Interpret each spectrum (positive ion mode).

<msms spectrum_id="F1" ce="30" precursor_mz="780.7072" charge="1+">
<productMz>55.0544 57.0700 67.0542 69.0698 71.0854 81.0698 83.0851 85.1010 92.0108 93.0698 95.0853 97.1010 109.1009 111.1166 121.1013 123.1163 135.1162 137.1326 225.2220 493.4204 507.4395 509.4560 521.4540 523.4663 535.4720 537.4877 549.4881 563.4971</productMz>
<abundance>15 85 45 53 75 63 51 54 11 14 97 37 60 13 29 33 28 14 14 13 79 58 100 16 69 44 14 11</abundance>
<label>"C4H7+" "C4H9+" "C5H7+" "C5H9+" "C5H11+" "C6H9+" "C6H11+" "C6H13+" "" "C7H9+" "C7H11+" "C7H13+" "C8H13+" "C8H15+" "C9H13+" "C9H15+" "C10H15+" "C10H17+" "" "" "C32H59O4+" "C32H61O4+" "C33H61O4+" "" "C34H63O4+" "C34H65O4+" "C35H65O4+" ""</label>
</msms>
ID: Lipid: TG 45:1 (C48H90O6, [M+NH4]+). Elutes at 1474 s.

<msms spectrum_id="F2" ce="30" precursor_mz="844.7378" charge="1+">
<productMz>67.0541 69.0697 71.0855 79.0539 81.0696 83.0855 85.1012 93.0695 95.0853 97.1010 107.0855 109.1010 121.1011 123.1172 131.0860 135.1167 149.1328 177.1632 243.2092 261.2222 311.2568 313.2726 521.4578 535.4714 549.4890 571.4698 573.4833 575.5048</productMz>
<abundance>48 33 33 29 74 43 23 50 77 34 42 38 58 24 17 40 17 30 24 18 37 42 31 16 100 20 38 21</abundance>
<label>"C5H7+" "C5H9+" "C5H11+" "C6H7+" "C6H9+" "C6H11+" "C6H13+" "C7H9+" "C7H11+" "C7H13+" "C8H11+" "C8H13+" "C9H13+" "C9H15+" "C10H11+" "C10H15+" "C11H17+" "C13H21+" "" "" "C19H35O3+" "C19H37O3+" "" "C34H63O4+" "" "C37H63O4+" "" ""</label>
</msms>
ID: [M+NH4]+ of TG 50:4, C53H94O6 (rule-based lipid annotation). Sum composition; the individual chains are not resolved. Elutes at 1474 s.

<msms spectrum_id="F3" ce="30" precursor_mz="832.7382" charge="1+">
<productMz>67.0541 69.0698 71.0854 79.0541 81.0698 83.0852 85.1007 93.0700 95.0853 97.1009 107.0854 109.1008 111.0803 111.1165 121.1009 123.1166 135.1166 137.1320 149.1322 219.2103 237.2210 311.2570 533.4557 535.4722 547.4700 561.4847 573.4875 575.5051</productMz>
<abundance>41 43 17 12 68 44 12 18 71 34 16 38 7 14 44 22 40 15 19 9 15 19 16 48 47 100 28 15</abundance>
<label>"C5H7+" "C5H9+" "C5H11+" "C6H7+" "C6H9+" "C6H11+" "C6H13+" "C7H9+" "C7H11+" "C7H13+" "C8H11+" "C8H13+" "C7H11O+" "C8H15+" "C9H13+" "C9H15+" "C10H15+" "C10H17+" "C11H17+" "C16H27+" "C16H29O+" "C19H35O3+" "C34H61O4+" "C34H63O4+" "C35H63O4+" "C36H65O4+" "C37H65O4+" ""</label>
</msms>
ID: Lipid: TG 49:3 (C52H94O6, [M+NH4]+). Elutes at 1475 s.

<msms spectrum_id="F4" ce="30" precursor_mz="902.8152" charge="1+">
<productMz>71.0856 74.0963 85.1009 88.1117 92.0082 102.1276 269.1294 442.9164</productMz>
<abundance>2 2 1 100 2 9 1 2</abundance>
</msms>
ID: The ion is C57H108NO6+. Estimated probability 0.97. Elutes at 1476 s.

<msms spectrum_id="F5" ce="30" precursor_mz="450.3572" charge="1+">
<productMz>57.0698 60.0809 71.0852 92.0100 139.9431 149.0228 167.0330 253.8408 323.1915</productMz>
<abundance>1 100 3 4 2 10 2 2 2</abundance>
<label>"" "C3H10N+" "" "" "" "C8H5O3+" "" "" ""</label>
</msms>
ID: The ion is C27H48NO4+. Estimated probability 0.97. Elutes at 1476 s.

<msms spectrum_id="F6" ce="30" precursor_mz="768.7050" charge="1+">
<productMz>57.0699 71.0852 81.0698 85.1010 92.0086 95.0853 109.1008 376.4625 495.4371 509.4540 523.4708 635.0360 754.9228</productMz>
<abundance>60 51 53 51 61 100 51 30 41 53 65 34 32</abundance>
<label>"C4H9+" "C5H11+" "C6H9+" "C6H13+" "" "C7H11+" "C8H13+" "" "" "C32H61O4+" "C33H63O4+" "" ""</label>
</msms>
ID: Level 3: TG 44:0 | C47H90O6 | [M+NH4]+. Only the total of carbons and double bonds is known. Elutes at 1477 s.

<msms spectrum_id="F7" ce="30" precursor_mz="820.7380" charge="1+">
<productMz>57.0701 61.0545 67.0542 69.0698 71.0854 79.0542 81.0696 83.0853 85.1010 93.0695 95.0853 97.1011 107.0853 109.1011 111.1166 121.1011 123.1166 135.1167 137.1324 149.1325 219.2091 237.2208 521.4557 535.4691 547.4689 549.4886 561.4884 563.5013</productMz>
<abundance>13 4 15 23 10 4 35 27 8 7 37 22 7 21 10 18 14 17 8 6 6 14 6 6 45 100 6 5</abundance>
<label>"C4H9+" "" "C5H7+" "C5H9+" "C5H11+" "C6H7+" "C6H9+" "C6H11+" "C6H13+" "C7H9+" "C7H11+" "C7H13+" "C8H11+" "C8H13+" "C8H15+" "C9H13+" "C9H15+" "C10H15+" "C10H17+" "C11H17+" "" "C16H29O+" "C33H61O4+" "C34H63O4+" "C35H63O4+" "" "C36H65O4+" "C36H67O4+"</label>
</msms>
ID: Level 3: TG 48:2 | C51H94O6 | [M+NH4]+. Elutes at 1478 s.

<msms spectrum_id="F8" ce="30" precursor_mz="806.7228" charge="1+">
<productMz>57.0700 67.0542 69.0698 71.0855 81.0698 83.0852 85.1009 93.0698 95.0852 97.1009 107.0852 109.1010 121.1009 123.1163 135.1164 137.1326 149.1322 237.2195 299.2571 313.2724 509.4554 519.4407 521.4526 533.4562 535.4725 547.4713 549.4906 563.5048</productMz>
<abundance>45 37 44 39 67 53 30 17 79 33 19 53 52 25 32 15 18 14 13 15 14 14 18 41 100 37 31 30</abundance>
<label>"C4H9+" "C5H7+" "C5H9+" "C5H11+" "C6H9+" "C6H11+" "C6H13+" "C7H9+" "C7H11+" "C7H13+" "C8H11+" "C8H13+" "C9H13+" "C9H15+" "C10H15+" "C10H17+" "C11H17+" "" "C18H35O3+" "C19H37O3+" "C32H61O4+" "C33H59O4+" "" "C34H61O4+" "C34H63O4+" "C35H63O4+" "" ""</label>
</msms>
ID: triacylglycerol; TG 47:2; C50H92O6; [M+NH4]+. Elutes at 1479 s.

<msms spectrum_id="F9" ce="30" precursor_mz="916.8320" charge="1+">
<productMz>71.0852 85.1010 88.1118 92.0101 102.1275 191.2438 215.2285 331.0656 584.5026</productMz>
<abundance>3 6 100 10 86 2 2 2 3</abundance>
<label>"" "C6H13+" "" "" "" "" "" "" ""</label>
</msms>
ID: The ion is C58H110NO6+. Estimated probability 0.91. Elutes at 1480 s.

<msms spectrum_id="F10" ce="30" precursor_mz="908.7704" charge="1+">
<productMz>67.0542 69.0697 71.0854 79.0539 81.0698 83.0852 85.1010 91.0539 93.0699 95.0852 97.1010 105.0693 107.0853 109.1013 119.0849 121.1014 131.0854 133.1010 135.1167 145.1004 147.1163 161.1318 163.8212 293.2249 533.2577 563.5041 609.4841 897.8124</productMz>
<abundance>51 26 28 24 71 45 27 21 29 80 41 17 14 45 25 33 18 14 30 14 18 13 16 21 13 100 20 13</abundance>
<label>"C5H7+" "C5H9+" "C5H11+" "C6H7+" "C6H9+" "C6H11+" "C6H13+" "C7H7+" "C7H9+" "C7H11+" "C7H13+" "C8H9+" "C8H11+" "C8H13+" "C9H11+" "C9H13+" "C10H11+" "C10H13+" "C10H15+" "C11H13+" "C11H15+" "C12H17+" "" "C22H29+" "" "" "" ""</label>
</msms>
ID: The ion is C58H102NO6+. Class: Glycerolipids. Estimated probability 1.00. Elutes at 1480 s.

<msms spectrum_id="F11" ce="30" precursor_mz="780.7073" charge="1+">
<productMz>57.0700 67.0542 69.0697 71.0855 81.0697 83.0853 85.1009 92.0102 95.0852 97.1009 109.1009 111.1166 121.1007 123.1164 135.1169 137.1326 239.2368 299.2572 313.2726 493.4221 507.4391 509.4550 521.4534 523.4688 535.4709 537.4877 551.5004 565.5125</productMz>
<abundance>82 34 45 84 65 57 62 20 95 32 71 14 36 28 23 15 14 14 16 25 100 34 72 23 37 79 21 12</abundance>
<label>"C4H9+" "C5H7+" "C5H9+" "C5H11+" "C6H9+" "C6H11+" "C6H13+" "" "C7H11+" "C7H13+" "C8H13+" "C8H15+" "C9H13+" "C9H15+" "C10H15+" "C10H17+" "C16H31O+" "C18H35O3+" "C19H37O3+" "" "C32H59O4+" "C32H61O4+" "" "" "C34H63O4+" "C34H65O4+" "C35H67O4+" ""</label>
</msms>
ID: triacylglycerol; TG 45:1; C48H90O6; [M+NH4]+. Elutes at 1481 s.

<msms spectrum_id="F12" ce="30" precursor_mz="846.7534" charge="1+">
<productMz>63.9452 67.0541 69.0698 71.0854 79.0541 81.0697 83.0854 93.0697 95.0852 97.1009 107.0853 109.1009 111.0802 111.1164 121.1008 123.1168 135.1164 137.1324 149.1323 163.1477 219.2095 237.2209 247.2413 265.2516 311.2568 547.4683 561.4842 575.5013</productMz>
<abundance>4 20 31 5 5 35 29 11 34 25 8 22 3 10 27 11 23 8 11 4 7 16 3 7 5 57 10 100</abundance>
<label>"" "C5H7+" "C5H9+" "C5H11+" "C6H7+" "C6H9+" "C6H11+" "C7H9+" "C7H11+" "C7H13+" "C8H11+" "C8H13+" "" "C8H15+" "C9H13+" "C9H15+" "C10H15+" "C10H17+" "C11H17+" "" "C16H27+" "C16H29O+" "" "C18H33O+" "C19H35O3+" "" "" "C37H67O4+"</label>
</msms>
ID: [M+NH4]+ of TG 50:3, C53H96O6 (rule-based lipid annotation). Only the total of carbons and double bonds is known. Elutes at 1481 s.

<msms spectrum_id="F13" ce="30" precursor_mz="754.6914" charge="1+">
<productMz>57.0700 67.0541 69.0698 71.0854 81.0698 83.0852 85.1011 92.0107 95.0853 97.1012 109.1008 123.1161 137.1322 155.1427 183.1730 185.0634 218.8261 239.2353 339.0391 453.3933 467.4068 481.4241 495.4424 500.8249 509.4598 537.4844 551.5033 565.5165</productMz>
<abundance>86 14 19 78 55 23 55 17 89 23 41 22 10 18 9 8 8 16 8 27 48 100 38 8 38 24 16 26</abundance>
<label>"C4H9+" "C5H7+" "C5H9+" "C5H11+" "C6H9+" "C6H11+" "C6H13+" "" "C7H11+" "C7H13+" "C8H13+" "C9H15+" "C10H17+" "C10H19O+" "C12H23O+" "" "" "" "" "C28H53O4+" "C29H55O4+" "C30H57O4+" "" "" "" "" "C35H67O4+" "C36H69O4+"</label>
</msms>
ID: [M+NH4]+ of TG 43:0, C46H88O6 (rule-based lipid annotation). Elutes at 1481 s.

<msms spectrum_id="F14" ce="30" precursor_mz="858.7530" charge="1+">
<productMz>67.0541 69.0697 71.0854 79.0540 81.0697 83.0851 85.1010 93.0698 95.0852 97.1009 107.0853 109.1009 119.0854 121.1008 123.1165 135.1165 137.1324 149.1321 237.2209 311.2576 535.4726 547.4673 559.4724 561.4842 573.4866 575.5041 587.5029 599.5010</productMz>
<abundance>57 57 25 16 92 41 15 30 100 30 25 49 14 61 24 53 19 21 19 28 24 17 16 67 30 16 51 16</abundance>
<label>"C5H7+" "C5H9+" "C5H11+" "C6H7+" "C6H9+" "C6H11+" "C6H13+" "C7H9+" "C7H11+" "C7H13+" "C8H11+" "C8H13+" "C9H11+" "C9H13+" "C9H15+" "C10H15+" "C10H17+" "C11H17+" "C16H29O+" "C19H35O3+" "C34H63O4+" "" "C36H63O4+" "" "C37H65O4+" "C37H67O4+" "C38H67O4+" "C39H67O4+"</label>
</msms>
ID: triacylglycerol; TG 51:4; C54H96O6; [M+NH4]+. Elutes at 1482 s.

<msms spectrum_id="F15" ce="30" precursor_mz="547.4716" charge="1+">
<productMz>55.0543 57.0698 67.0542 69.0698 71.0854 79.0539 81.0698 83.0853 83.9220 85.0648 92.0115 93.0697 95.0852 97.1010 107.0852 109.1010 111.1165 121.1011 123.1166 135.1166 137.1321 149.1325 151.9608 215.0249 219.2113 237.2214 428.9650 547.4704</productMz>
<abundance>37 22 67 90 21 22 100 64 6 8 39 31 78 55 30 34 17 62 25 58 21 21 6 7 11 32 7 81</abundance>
<label>"C4H7+" "C4H9+" "C5H7+" "C5H9+" "C5H11+" "C6H7+" "C6H9+" "C6H11+" "" "C5H9O+" "" "C7H9+" "C7H11+" "C7H13+" "C8H11+" "C8H13+" "C8H15+" "C9H13+" "C9H15+" "C10H15+" "C10H17+" "C11H17+" "" "" "" "C16H29O+" "" "C35H63O4+ (precursor)"</label>
</msms>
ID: The ion is C35H63O4+. Class: Glycerolipids. Estimated probability 0.99. Elutes at 1483 s.

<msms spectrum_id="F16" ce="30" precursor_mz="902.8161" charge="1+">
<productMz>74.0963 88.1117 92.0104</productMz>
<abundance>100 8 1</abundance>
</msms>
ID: The ion is C57H108NO6+. Estimated probability 0.98. Elutes at 1483 s.

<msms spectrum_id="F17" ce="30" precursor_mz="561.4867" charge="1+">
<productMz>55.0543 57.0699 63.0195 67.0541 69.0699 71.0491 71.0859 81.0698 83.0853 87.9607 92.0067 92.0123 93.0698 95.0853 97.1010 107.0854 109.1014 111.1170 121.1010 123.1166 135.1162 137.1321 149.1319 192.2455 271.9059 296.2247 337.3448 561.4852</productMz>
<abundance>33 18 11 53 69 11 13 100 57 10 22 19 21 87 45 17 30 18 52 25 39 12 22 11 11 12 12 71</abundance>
<label>"C4H7+" "C4H9+" "" "C5H7+" "C5H9+" "" "C5H11+" "C6H9+" "C6H11+" "" "" "" "C7H9+" "C7H11+" "C7H13+" "C8H11+" "C8H13+" "C8H15+" "C9H13+" "C9H15+" "C10H15+" "C10H17+" "C11H17+" "" "" "" "" "C36H65O4+ (precursor)"</label>
</msms>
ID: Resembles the [M+H-H2O]+ spectrum of DG 34:1 (m/z 577.5190); the precursor differs by -CH4. 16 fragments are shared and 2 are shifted. Ion formula C36H65O4+. The formula is firmer than the structure. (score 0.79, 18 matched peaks) Possibly an in-source product of F14. Elutes at 1484 s.

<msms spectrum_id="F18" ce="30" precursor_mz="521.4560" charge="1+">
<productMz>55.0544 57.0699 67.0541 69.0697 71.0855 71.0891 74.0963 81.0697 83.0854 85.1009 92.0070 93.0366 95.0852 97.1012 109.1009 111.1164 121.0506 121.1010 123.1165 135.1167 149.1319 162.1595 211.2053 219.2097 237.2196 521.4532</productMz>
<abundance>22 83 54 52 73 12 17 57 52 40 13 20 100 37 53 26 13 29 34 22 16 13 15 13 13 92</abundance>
<label>"C4H7+" "C4H9+" "C5H7+" "C5H9+" "C5H11+" "" "" "C6H9+" "C6H11+" "C6H13+" "" "" "C7H11+" "C7H13+" "C8H13+" "C8H15+" "" "C9H13+" "C9H15+" "C10H15+" "C11H17+" "" "C14H27O+" "C16H27+" "" "C33H61O4+ (precursor)"</label>
</msms>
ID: The ion is C33H61O4+. Estimated probability 0.99. Elutes at 1484 s.

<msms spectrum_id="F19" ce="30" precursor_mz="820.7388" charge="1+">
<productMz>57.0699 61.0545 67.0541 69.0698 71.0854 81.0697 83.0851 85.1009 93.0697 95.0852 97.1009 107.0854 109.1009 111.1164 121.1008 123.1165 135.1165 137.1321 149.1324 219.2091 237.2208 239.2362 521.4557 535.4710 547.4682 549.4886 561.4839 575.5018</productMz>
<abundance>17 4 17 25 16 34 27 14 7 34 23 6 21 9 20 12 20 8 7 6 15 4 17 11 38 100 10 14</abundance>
<label>"C4H9+" "" "C5H7+" "C5H9+" "C5H11+" "C6H9+" "C6H11+" "C6H13+" "C7H9+" "C7H11+" "C7H13+" "C8H11+" "C8H13+" "C8H15+" "C9H13+" "C9H15+" "C10H15+" "C10H17+" "C11H17+" "" "C16H29O+" "" "C33H61O4+" "C34H63O4+" "" "" "" "C37H67O4+"</label>
</msms>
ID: triacylglycerol; TG 48:2; C51H94O6; [M+NH4]+. Elutes at 1485 s.

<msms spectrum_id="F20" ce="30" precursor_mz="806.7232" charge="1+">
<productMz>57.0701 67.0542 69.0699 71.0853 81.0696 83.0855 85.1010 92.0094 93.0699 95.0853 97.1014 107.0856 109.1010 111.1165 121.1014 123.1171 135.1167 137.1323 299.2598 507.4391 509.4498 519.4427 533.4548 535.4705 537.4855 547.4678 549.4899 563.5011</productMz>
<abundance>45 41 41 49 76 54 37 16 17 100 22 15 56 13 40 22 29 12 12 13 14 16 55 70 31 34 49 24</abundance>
<label>"C4H9+" "C5H7+" "C5H9+" "C5H11+" "C6H9+" "C6H11+" "C6H13+" "" "C7H9+" "C7H11+" "C7H13+" "C8H11+" "C8H13+" "C8H15+" "C9H13+" "C9H15+" "C10H15+" "C10H17+" "C21H33N+•" "C32H59O4+" "" "" "C34H61O4+" "C34H63O4+" "C34H65O4+" "" "" "C36H67O4+"</label>
</msms>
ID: [M+NH4]+ of TG 47:2, C50H92O6 (rule-based lipid annotation). Elutes at 1486 s.

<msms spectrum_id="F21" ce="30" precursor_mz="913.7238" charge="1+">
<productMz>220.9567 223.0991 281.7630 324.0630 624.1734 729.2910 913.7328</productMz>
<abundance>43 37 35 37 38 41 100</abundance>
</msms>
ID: No confident match or formula. Elutes at 1486 s.

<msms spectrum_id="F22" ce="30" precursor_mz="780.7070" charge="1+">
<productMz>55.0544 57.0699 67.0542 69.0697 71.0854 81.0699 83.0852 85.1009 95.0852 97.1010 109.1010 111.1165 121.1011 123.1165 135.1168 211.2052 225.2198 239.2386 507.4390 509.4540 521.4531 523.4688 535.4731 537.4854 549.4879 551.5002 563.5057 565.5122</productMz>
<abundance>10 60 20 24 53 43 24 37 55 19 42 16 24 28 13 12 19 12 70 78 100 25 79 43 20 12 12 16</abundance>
<label>"C4H7+" "C4H9+" "C5H7+" "C5H9+" "C5H11+" "C6H9+" "C6H11+" "C6H13+" "C7H11+" "C7H13+" "C8H13+" "C8H15+" "C9H13+" "C9H15+" "C10H15+" "C14H27O+" "C15H29O+" "" "C32H59O4+" "C32H61O4+" "" "" "" "C34H65O4+" "C35H65O4+" "" "" ""</label>
</msms>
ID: [M+NH4]+ of TG 45:1, C48H90O6 (rule-based lipid annotation). Elutes at 1488 s.

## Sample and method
Organism: Mus musculus
Acquired on: Thermo Q Exactive Orbitrap
Run details: dose: 100 uM; treatment: odd-chain fatty acid mix (FA 15:0, FA 17:0); strain: 3T3-L1; material: differentiated adipocytes (cultured cells); genotype: wild type; time: 96 h
Project: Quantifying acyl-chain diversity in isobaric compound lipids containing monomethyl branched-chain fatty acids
